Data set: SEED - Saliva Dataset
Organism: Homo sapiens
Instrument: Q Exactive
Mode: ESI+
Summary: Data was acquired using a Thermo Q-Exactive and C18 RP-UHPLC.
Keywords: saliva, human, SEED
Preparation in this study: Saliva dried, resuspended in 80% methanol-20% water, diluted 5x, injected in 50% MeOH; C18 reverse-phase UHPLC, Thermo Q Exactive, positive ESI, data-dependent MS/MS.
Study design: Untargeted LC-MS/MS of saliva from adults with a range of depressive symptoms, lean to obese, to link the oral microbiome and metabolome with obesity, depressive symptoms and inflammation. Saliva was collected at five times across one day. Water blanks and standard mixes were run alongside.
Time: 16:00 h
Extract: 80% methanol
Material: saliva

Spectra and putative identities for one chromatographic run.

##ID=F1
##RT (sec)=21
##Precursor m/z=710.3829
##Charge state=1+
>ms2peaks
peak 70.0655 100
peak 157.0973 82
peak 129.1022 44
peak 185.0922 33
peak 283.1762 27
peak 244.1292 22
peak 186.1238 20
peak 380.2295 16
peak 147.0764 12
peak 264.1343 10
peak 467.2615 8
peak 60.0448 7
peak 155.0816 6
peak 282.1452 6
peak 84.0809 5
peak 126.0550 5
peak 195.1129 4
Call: Ion C31H52N9O10+, likely [M+H]+ of C31H51N9O10; structure open.
Possible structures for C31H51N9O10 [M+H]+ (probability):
  NCCCCC(NC(=O)CNC(=O)C1CCCN1C(=O)C1CCCN1C(=O)C(N)CO)C(=O)N1CCCC1C(=O)NC(CCC(N)=O)C(=O)O (in silico): 0.13
  not listed: 0.87
Annotated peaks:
  m/z 264.1343 C13H18N3O3+
  m/z 244.1292 C10H18N3O4+
  m/z 195.1129 C10H15N2O2+
  m/z 186.1238 C8H16N3O2+
  m/z 185.0922 C8H13N2O3+
  m/z 157.0973 C7H13N2O2+
  m/z 155.0816 C7H11N2O2+
  m/z 147.0764 C5H11N2O3+
  m/z 129.1022 C6H13N2O+
  m/z 126.0550 C6H8NO2+
  m/z 84.0809 C5H10N+
  m/z 70.0655 C4H8N+
  m/z 60.0448 C2H6NO+

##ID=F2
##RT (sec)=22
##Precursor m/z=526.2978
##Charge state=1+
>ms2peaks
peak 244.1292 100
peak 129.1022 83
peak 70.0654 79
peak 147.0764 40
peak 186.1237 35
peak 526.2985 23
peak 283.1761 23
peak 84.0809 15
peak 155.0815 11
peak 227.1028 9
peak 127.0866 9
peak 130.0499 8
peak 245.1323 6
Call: Ion C23H40N7O7+, likely [M+H]+ of C23H39N7O7; structure open.
Possible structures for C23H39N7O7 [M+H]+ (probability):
  NCCCCC(NC(=O)CNC(=O)C1CCCN1)C(=O)N1CCCC1C(=O)NC(CCC(N)=O)C(=O)O (in silico): 0.17
  NCCCCC(NC(=O)C1CCCN1C(=O)CN)C(=O)N1CCCC1C(=O)NC(CCC(N)=O)C(=O)O (in silico): 0.03
  not listed: 0.80
Annotated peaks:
  m/z 526.2985 C23H40N7O7+ precursor
  m/z 244.1292 C10H18N3O4+
  m/z 227.1028 C10H15N2O4+
  m/z 186.1237 C8H16N3O2+
  m/z 155.0815 C7H11N2O2+
  m/z 147.0764 C5H11N2O3+
  m/z 130.0499 C5H8NO3+
  m/z 129.1022 C6H13N2O+
  m/z 127.0866 C6H11N2O+
  m/z 84.0809 C5H10N+
  m/z 70.0654 C4H8N+

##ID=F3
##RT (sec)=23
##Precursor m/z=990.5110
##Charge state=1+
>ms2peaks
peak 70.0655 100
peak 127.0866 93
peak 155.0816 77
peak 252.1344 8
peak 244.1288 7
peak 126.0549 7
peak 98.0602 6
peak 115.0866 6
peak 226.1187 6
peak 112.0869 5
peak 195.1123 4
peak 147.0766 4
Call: Ion formula C42H68N15O13+; adduct and structure open.
Annotated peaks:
  m/z 252.1344 C12H18N3O3+
  m/z 244.1288 C10H18N3O4+
  m/z 226.1187 C10H16N3O3+
  m/z 195.1123 C10H15N2O2+
  m/z 155.0816 C7H11N2O2+
  m/z 147.0766 C5H11N2O3+
  m/z 127.0866 C6H11N2O+
  m/z 126.0549 C6H8NO2+
  m/z 115.0866 C5H11N2O+
  m/z 112.0869 C5H10N3+
  m/z 98.0602 C5H8NO+
  m/z 70.0655 C4H8N+

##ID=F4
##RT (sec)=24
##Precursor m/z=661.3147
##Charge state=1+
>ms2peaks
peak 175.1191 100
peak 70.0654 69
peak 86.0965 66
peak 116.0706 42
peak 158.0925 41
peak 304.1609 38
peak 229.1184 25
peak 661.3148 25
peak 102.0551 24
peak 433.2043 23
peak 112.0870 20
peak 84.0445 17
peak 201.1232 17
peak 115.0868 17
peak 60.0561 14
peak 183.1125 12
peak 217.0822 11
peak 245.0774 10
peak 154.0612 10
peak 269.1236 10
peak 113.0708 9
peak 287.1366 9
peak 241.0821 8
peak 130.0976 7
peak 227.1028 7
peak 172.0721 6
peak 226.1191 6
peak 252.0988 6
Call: Ion C26H45N8O12+, likely [M+H]+ of C26H44N8O12; structure open.
Annotated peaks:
  m/z 661.3148 C26H45N8O12+ precursor
  m/z 304.1609 C11H22N5O5+
  m/z 287.1366 C12H15N8O+
  m/z 241.0821 C10H13N2O5+
  m/z 229.1184 C10H17N2O4+
  m/z 227.1028 C10H15N2O4+
  m/z 226.1191 C10H16N3O3+
  m/z 217.0822 C8H13N2O5+
  m/z 201.1232 C9H17N2O3+
  m/z 183.1125 C9H15N2O2+
  m/z 175.1191 C6H15N4O2+
  m/z 172.0721 C6H10N3O3+
  m/z 158.0925 C6H12N3O2+
  m/z 154.0612 C6H8N3O2+
  m/z 130.0976 C5H12N3O+
  m/z 116.0706 C5H10NO2+
  m/z 115.0868 C5H11N2O+
  m/z 113.0708 C5H9N2O+
  m/z 112.0870 C5H10N3+
  m/z 102.0551 C4H8NO2+
  m/z 86.0965 C5H12N+
  m/z 84.0445 C4H6NO+
  m/z 70.0654 C4H8N+

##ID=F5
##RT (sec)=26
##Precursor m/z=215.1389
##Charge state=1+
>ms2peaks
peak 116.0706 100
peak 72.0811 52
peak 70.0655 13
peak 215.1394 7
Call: Level 2: Valylproline | C10H18N2O3 | [M+H]+ | CC(C)C(N)C(=O)N1CCCC1C(=O)O.
Annotated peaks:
  m/z 215.1394 C10H19N2O3+ precursor
  m/z 116.0706 C5H10NO2+ (loss of C5H9NO)
  m/z 72.0811 C4H10N+ valine immonium
  m/z 70.0655 C4H8N+ pyrrolinium (proline/pyrrolidine immonium)
